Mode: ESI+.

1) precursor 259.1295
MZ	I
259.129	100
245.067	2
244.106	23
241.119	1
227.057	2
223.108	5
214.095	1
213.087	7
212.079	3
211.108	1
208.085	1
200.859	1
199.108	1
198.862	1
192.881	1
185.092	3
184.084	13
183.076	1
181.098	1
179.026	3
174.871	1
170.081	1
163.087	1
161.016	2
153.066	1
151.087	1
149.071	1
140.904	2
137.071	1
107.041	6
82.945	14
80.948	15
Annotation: Likely formula C11H18N2O5 ([M+H]+, ion C11H19N2O5+). (p = 0.96). It comes off at 0.7 min.
Fragment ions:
151.087 C8H11N2O+
163.087 C9H11N2O+ loss of C2H8O4
170.081 C8H12NO3+ loss of C3H7NO2
184.084 C8H12N2O3+•
185.092 C8H13N2O3+ loss of C3H6O2
199.108 C9H15N2O3+ loss of C2H4O2
211.108 C10H15N2O3+ loss of CH4O2
212.079 C9H12N2O4+•
213.087 C9H13N2O4+ loss of C2H6O
223.108 C11H15N2O3+ loss of 2 H2O
241.119 C11H17N2O4+ loss of H2O
244.106 C10H16N2O5+•
259.129 C11H19N2O5+ precursor
Structure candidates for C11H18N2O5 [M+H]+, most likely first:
0.17 aplysiapalythine C, CN=C1CC(O)(CO)CC(NCC(=O)O)=C1OC
0.05 COC1=C(NC=C(O)CO)CC(O)(CO)CC1=N (in silico)
0.78 other

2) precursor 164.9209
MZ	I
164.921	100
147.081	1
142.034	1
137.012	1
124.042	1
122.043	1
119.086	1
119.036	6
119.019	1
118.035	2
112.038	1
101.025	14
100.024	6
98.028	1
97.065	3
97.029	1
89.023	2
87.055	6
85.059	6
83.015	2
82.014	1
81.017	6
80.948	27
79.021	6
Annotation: Unknown. It comes off at 0.7 min.

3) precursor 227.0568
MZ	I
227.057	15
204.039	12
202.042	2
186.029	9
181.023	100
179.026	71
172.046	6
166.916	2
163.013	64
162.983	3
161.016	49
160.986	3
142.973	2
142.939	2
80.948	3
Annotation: Unassigned. It comes off at 0.7 min.

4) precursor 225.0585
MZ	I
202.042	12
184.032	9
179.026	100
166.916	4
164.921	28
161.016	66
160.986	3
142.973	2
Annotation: Unassigned. It comes off at 0.7 min.

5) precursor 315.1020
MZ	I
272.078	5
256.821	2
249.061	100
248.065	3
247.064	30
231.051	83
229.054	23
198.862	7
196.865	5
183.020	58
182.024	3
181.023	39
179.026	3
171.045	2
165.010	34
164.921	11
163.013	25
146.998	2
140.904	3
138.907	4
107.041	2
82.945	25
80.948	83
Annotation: Not annotated. It comes off at 0.7 min.

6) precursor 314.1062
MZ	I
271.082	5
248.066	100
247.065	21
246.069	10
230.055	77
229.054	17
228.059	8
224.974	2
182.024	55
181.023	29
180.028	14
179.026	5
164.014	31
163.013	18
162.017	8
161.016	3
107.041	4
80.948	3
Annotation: No confident match or formula. It comes off at 0.8 min.

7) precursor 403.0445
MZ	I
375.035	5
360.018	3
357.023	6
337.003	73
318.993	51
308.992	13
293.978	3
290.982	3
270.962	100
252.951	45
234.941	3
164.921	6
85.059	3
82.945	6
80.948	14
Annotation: No confident match or formula. It comes off at 0.8 min.

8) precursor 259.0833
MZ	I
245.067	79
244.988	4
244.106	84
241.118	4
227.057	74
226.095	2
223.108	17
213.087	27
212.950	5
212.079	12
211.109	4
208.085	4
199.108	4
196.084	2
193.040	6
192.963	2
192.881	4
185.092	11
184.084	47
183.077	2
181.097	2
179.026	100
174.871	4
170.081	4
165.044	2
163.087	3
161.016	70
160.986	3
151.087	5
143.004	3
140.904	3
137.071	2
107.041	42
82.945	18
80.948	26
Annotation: Not annotated. It comes off at 0.8 min.

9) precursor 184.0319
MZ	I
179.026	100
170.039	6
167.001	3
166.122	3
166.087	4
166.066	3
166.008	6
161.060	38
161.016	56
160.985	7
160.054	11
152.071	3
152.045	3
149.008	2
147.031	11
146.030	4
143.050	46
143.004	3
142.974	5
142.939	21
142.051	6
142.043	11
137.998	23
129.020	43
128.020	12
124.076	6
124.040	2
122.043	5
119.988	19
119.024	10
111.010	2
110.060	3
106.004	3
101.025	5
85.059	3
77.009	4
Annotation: No annotation. It comes off at 0.8 min.

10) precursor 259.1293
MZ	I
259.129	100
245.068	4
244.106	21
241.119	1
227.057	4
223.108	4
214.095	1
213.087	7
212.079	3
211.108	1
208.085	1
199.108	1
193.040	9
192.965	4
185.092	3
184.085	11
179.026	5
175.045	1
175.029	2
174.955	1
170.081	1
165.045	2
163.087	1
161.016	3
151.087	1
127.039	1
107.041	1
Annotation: Likely formula C11H18N2O5 ([M+H]+, ion C11H19N2O5+). (p = 0.94). It comes off at 0.9 min.
Fragment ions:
151.087 C8H11N2O+
163.087 C9H11N2O+ loss of C2H8O4
170.081 C8H12NO3+ loss of C3H7NO2
184.085 C8H12N2O3+•
185.092 C8H13N2O3+ loss of C3H6O2
199.108 C9H15N2O3+ loss of C2H4O2
211.108 C10H15N2O3+ loss of CH4O2
212.079 C9H12N2O4+•
213.087 C9H13N2O4+ loss of C2H6O
223.108 C11H15N2O3+ loss of 2 H2O
241.119 C11H17N2O4+ loss of H2O
244.106 C10H16N2O5+•
259.129 C11H19N2O5+ precursor
Structure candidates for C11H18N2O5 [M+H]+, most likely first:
0.29 aplysiapalythine C, CN=C1CC(O)(CO)CC(NCC(=O)O)=C1OC
0.06 COC1=C(NC=C(O)CO)CC(O)(CO)CC1=N (in silico)
0.65 other

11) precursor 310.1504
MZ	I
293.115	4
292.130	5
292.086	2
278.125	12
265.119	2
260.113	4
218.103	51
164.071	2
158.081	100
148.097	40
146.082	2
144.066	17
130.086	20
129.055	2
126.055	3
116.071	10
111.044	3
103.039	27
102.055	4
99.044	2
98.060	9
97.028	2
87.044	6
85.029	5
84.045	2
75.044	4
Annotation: Likely formula C12H23NO8 ([M+H]+, ion C12H24NO8+). (p = 0.91). It comes off at 1.0 min.
Fragment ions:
75.044 C3H7O2+
85.029 C4H5O2+
87.044 C4H7O2+
98.060 C5H8NO+
102.055 C4H8NO2+
103.039 C4H7O3+
116.071 C5H10NO2+
130.086 C6H12NO2+
144.066 C6H10NO3+
148.097 C6H14NO3+
158.081 C7H12NO3+
218.103 C9H16NO5+ loss of C3H8O3
Structure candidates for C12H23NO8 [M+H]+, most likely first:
0.07 COC1OC(CC2(CO)NCC(O)C2O)C(O)C(O)C1O
0.05 COC1OC(CN2CC(O)C(O)C2CO)C(O)C(O)C1O
0.88 other

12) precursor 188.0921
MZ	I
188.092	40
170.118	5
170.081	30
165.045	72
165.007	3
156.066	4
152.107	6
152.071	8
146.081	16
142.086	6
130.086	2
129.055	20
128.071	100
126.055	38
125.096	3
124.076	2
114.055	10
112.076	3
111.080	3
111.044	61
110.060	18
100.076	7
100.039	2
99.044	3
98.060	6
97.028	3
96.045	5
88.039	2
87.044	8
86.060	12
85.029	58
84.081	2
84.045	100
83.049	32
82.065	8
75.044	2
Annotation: The ion is C8H14NO4+. (p = 1.00). It comes off at 1.0 min.
Fragment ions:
82.065 C5H8N+
83.049 C5H7O+
84.045 C4H6NO+
85.029 C4H5O2+
86.060 C4H8NO+
87.044 C4H7O2+
96.045 C5H6NO+ loss of C3H8O3
98.060 C5H8NO+ loss of C3H6O3
100.076 C5H10NO+ loss of C3H4O3
110.060 C6H8NO+ loss of C2H6O3
111.044 C6H7O2+ loss of C2H7NO2
114.055 C5H8NO2+ loss of C3H6O2
126.055 C6H8NO2+ loss of C2H6O2
128.071 C6H10NO2+ loss of C2H4O2
129.055 C6H9O3+ loss of C2H5NO
142.086 C7H12NO2+ loss of CH2O2
146.081 C6H12NO3+ loss of C2H2O
152.071 C8H10NO2+ loss of 2 H2O
156.066 C7H10NO3+ loss of CH4O
170.081 C8H12NO3+ loss of H2O
188.092 C8H14NO4+ precursor

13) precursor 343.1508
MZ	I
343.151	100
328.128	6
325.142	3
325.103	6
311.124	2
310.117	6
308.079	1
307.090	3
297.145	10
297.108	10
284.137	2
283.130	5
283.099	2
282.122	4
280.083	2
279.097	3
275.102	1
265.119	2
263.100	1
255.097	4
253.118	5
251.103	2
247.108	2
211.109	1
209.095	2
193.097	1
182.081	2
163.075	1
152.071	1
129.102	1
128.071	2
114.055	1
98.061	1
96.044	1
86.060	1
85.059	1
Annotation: Likely formula C15H22N2O7 ([M+H]+, ion C15H23N2O7+). (p = 0.94). It comes off at 1.0 min.
Fragment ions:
86.060 C4H8NO+
96.044 C5H6NO+
98.061 C5H8NO+
114.055 C5H8NO2+
128.071 C6H10NO2+
129.102 C6H13N2O+
152.071 C8H10NO2+
163.075 C10H11O2+
182.081 C9H12NO3+
193.097 C10H13N2O2+
247.108 C13H15N2O3+ loss of C2H8O4
251.103 C12H15N2O4+ loss of C3H8O3
253.118 C12H17N2O4+ loss of C3H6O3
255.097 C11H15N2O5+ loss of C4H8O2
265.119 C13H17N2O4+ loss of C2H6O3
275.102 C14H15N2O4+ loss of CH8O3
279.097 C13H15N2O5+ loss of C2H8O2
280.083 C13H14NO6+ loss of C2H9NO
282.122 C13H18N2O5+•
283.130 C13H19N2O5+ loss of C2H4O2
284.137 C13H20N2O5+•
297.108 C13H17N2O6+ loss of C2H6O
297.145 C14H21N2O5+ loss of CH2O2
310.117 C14H18N2O6+•
311.124 C14H19N2O6+ loss of CH4O
328.128 C14H20N2O7+•
343.151 C15H23N2O7+ precursor

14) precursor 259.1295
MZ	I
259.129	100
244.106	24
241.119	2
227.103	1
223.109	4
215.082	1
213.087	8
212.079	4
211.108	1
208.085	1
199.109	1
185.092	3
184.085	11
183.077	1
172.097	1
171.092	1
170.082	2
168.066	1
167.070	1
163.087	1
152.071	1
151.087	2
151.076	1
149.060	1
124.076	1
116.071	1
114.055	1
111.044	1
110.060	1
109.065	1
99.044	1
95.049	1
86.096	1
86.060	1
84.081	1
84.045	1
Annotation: Likely formula C11H18N2O5 ([M+H]+, ion C11H19N2O5+). (p = 0.96). It comes off at 1.0 min.
Fragment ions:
86.096 C5H12N+
99.044 C5H7O2+
110.060 C6H8NO+
151.087 C8H11N2O+
163.087 C9H11N2O+ loss of C2H8O4
170.082 C8H12NO3+ loss of C3H7NO2
172.097 C8H14NO3+ loss of C3H5NO2
184.085 C8H12N2O3+•
185.092 C8H13N2O3+ loss of C3H6O2
199.109 C9H15N2O3+ loss of C2H4O2
211.108 C10H15N2O3+ loss of CH4O2
212.079 C9H12N2O4+•
213.087 C9H13N2O4+ loss of C2H6O
223.109 C11H15N2O3+ loss of 2 H2O
227.103 C10H15N2O4+ loss of CH4O
241.119 C11H17N2O4+ loss of H2O
244.106 C10H16N2O5+•
259.129 C11H19N2O5+ precursor
Structure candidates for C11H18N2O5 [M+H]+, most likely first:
0.29 aplysiapalythine C, CN=C1CC(O)(CO)CC(NCC(=O)O)=C1OC
0.06 COC1=C(NC=C(O)CO)CC(O)(CO)CC1=N (in silico)
0.65 other

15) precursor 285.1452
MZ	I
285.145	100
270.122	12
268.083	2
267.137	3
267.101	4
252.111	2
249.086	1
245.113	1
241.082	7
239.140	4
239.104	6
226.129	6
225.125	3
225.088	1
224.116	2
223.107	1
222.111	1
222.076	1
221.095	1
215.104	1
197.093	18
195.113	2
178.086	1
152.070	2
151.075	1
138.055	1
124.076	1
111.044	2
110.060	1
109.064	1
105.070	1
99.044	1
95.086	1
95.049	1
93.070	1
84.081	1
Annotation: [M+H]+ of C13H20N2O5. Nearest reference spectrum Palythene, CC=CNC1=C(OC)C(=NCC(=O)O)CC(O)(CO)C1; the fit is partial, so an isomer is as likely. Alternative with the same formula: CCC=NC1=C(OC)C(=NCC(=O)O)CC(O)(CO)C1. It comes off at 1.1 min.
Fragment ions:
138.055 C7H8NO2+
178.086 C10H12NO2+
195.113 C10H15N2O2+ loss of C3H6O3
197.093 C9H13N2O3+ loss of C4H8O2
224.116 C11H16N2O3+•
239.104 C11H15N2O4+ loss of C2H6O
241.082 C10H13N2O5+ loss of C3H8
270.122 C12H18N2O5+•
285.145 C13H21N2O5+ precursor

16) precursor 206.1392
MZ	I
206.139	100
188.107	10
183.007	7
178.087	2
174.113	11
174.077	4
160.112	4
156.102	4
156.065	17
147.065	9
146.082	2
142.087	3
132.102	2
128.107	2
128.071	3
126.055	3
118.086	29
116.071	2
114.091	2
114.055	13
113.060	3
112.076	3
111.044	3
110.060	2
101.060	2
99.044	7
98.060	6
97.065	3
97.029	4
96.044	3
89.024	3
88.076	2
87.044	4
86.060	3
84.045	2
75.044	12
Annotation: The ion is C9H20NO4+. (p = 0.91). It comes off at 1.1 min.
Fragment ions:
75.044 C3H7O2+
84.045 C4H6NO+
86.060 C4H8NO+
87.044 C4H7O2+
88.076 C4H10NO+
89.024 C3H5O3+
96.044 C5H6NO+
97.029 C5H5O2+
97.065 C6H9O+
98.060 C5H8NO+
99.044 C5H7O2+
101.060 C5H9O2+
110.060 C6H8NO+ loss of C3H12O3
111.044 C6H7O2+ loss of C3H13NO2
112.076 C6H10NO+ loss of C3H10O3
113.060 C6H9O2+ loss of C3H11NO2
114.091 C6H12NO+ loss of C3H8O3
116.071 C5H10NO2+ loss of C4H10O2
118.086 C5H12NO2+ loss of C4H8O2
126.055 C6H8NO2+ loss of C3H12O2
128.071 C6H10NO2+ loss of C3H10O2
128.107 C7H14NO+ loss of C2H6O3
132.102 C6H14NO2+ loss of C3H6O2
142.087 C7H12NO2+ loss of C2H8O2
146.082 C6H12NO3+ loss of C3H8O
147.065 C6H11O4+ loss of C3H9N
156.102 C8H14NO2+ loss of CH6O2
174.113 C8H16NO3+ loss of CH4O
206.139 C9H20NO4+ precursor

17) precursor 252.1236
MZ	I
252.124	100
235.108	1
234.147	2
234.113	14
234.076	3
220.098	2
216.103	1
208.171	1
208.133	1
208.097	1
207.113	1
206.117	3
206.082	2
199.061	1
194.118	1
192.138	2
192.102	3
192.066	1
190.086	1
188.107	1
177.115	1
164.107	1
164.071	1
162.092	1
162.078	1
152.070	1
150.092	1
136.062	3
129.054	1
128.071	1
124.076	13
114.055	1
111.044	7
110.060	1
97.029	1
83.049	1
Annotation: The ion is C13H18NO4+. (p = 1.00). It comes off at 1.1 min.
Fragment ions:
83.049 C5H7O+
97.029 C5H5O2+
110.060 C6H8NO+
111.044 C6H7O2+
114.055 C5H8NO2+
124.076 C7H10NO+
128.071 C6H10NO2+
129.054 C6H9O3+
150.092 C9H12NO+
152.070 C8H10NO2+
162.092 C10H12NO+ loss of C3H6O3
164.071 C9H10NO2+ loss of C4H8O2
164.107 C10H14NO+ loss of C3H4O3
188.107 C12H14NO+ loss of CH2O2 + H2O
190.086 C11H12NO2+ loss of C2H6O2
192.066 C10H10NO3+ loss of C3H8O
192.102 C11H14NO2+ loss of C2H4O2
194.118 C11H16NO2+ loss of C2H2O2
206.082 C11H12NO3+ loss of C2H6O
206.117 C12H16NO2+ loss of CH2O2
208.097 C11H14NO3+ loss of C2H4O
208.133 C12H18NO2+ loss of CO2
216.103 C13H14NO2+ loss of 2 H2O
220.098 C12H14NO3+ loss of CH4O
234.113 C13H16NO3+ loss of H2O
252.124 C13H18NO4+ precursor

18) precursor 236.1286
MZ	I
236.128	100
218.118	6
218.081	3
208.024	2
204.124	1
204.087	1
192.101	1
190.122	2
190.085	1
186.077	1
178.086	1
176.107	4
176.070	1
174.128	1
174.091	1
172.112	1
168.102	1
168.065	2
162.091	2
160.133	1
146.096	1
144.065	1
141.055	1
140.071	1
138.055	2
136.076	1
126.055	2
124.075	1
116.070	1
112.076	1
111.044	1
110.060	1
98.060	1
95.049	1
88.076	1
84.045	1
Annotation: The ion is C13H18NO3+. (p = 1.00). It comes off at 1.1 min.
Fragment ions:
84.045 C4H6NO+
88.076 C4H10NO+
95.049 C6H7O+
98.060 C5H8NO+
110.060 C6H8NO+
111.044 C6H7O2+
112.076 C6H10NO+
116.070 C5H10NO2+
124.075 C7H10NO+
126.055 C6H8NO2+
136.076 C8H10NO+
138.055 C7H8NO2+ loss of C6H10O
140.071 C7H10NO2+ loss of C6H8O
141.055 C7H9O3+ loss of C6H9N
144.065 C6H10NO3+ loss of C7H8
146.096 C10H12N+ loss of C3H6O3
162.091 C10H12NO+ loss of C3H6O2
168.065 C8H10NO3+ loss of C5H8
168.102 C9H14NO2+ loss of C4H4O
172.112 C12H14N+ loss of CH2O2 + H2O
174.091 C11H12NO+ loss of C2H6O2
174.128 C12H16N+ loss of CH2O3
176.070 C10H10NO2+ loss of C3H8O
176.107 C11H14NO+ loss of C2H4O2
178.086 C10H12NO2+ loss of C3H6O
190.122 C12H16NO+ loss of CH2O2
192.101 C11H14NO2+ loss of C2H4O
218.118 C13H16NO2+ loss of H2O
236.128 C13H18NO3+ precursor

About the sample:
Source given for the study: environmental samples
MS platform: Q Exactive
Study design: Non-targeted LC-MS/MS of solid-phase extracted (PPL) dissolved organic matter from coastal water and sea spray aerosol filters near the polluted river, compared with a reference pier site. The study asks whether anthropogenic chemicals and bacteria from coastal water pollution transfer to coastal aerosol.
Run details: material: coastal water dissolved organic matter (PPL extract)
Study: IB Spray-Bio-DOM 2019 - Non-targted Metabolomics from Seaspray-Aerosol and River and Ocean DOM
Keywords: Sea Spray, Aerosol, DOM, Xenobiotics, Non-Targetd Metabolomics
